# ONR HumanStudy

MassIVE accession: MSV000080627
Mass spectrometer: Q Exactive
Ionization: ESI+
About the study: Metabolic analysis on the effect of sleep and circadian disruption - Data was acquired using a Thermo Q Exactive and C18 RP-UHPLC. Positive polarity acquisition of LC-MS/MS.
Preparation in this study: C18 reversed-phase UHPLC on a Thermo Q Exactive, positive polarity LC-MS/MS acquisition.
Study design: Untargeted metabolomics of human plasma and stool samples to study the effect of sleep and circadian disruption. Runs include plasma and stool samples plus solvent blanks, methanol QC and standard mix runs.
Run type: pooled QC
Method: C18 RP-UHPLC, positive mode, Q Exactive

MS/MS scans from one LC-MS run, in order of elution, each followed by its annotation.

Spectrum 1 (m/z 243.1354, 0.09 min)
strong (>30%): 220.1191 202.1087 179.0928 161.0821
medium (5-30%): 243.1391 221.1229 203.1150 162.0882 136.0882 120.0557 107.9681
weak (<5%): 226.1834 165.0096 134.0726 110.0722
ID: The ion is C12H15N6+. This ion alone may not settle the call. (p = 0.94).
Annotated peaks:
202.1087 C10H12N5+ (loss of C2H3N)
161.0821 C8H9N4+ (loss of C4H6N2)
120.0557 C6H6N3+

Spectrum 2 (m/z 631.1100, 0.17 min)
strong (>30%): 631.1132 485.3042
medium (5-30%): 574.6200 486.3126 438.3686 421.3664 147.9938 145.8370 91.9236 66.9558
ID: Not annotated.

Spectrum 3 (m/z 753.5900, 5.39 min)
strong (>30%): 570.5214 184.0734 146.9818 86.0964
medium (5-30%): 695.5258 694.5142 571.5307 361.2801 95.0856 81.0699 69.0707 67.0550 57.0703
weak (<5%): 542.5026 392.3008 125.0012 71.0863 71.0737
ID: The ion is C41H83N2NaO6P+. Likely class: Sphingolipids. (p = 0.91).
Annotated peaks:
694.5142 C38H74NNaO6P+ (loss of C3H9N)
361.2801 C20H38N2NaO2+
146.9818 C2H5NaO4P+
95.0856 C7H11+
86.0964 C5H12N+
81.0699 C6H9+
71.0863 C5H11+
69.0707 C5H9+
67.0550 C5H7+
57.0703 C4H9+

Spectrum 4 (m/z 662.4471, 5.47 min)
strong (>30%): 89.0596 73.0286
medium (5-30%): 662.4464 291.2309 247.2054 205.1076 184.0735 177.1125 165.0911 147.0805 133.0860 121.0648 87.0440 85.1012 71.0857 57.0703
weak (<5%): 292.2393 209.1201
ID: C34H64NO11+; most likely C34H60O11 as [M+NH4]+. No structure assigned. Likely class: Benzene and substituted derivatives. (p = 0.88).
Annotated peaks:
662.4464 precursor
291.2309 C19H31O2+
247.2054 C17H27O+
205.1076 C9H17O5+
184.0735 C9H12O4+•
177.1125 C8H17O4+
165.0911 C10H13O2+
147.0805 C10H11O+
133.0860 C6H13O3+
121.0648 C8H9O+
89.0596 C4H9O2+
87.0440 C4H7O2+
85.1012 C6H13+
73.0286 C3H5O2+
71.0857 C5H11+
57.0703 C4H9+
Ranked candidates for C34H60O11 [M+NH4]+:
CCCCCCCCCc1ccc(OCCOCCOCCOCCOCCOCCOCCOCCOCCOC=O)cc1 (in silico) 0.14
CCCCCCCCCc1ccc(OCCOCCOCCOCCOCCOCCOCCOCCOCCC(=O)O)cc1 0.13
CCCCCCCCCc1ccc(OCCOCCOCCOCCOCCOCCOCCOCCOCC(=O)OC)cc1 0.05
other 0.68

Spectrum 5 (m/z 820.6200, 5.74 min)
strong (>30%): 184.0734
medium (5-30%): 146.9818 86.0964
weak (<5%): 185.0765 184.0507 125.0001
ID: C48H87NO7P+; most likely C48H86NO7P as [M+H]+. No structure assigned. Likely class: Glycerophospholipids. (p = 0.91).
Annotated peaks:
184.0734 C5H15NO4P+
125.0001 C2H6O4P+
86.0964 C5H12N+

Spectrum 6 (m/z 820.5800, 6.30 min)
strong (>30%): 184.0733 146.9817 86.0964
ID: C47H83NO8P+; most likely C47H82NO8P as [M+H]+. No structure assigned. Likely class: Glycerophospholipids. (p = 0.94).
Annotated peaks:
184.0733 C5H15NO4P+
86.0964 C5H12N+

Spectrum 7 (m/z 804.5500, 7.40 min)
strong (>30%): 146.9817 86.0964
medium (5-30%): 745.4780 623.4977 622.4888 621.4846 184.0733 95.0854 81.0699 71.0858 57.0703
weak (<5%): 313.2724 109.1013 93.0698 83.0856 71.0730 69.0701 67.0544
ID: C44H80NNaO8P+; most likely C44H80NO8P as [M+Na]+. No structure assigned. Likely class: Glycerophospholipids. (p = 0.94).
Annotated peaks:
745.4780 C41H71NaO8P+ (loss of C3H9N)
313.2724 C19H37O3+
146.9817 C2H5NaO4P+
109.1013 C8H13+
95.0854 C7H11+
86.0964 C5H12N+
81.0699 C6H9+
71.0858 C5H11+
69.0701 C5H9+
67.0544 C5H7+
57.0703 C4H9+
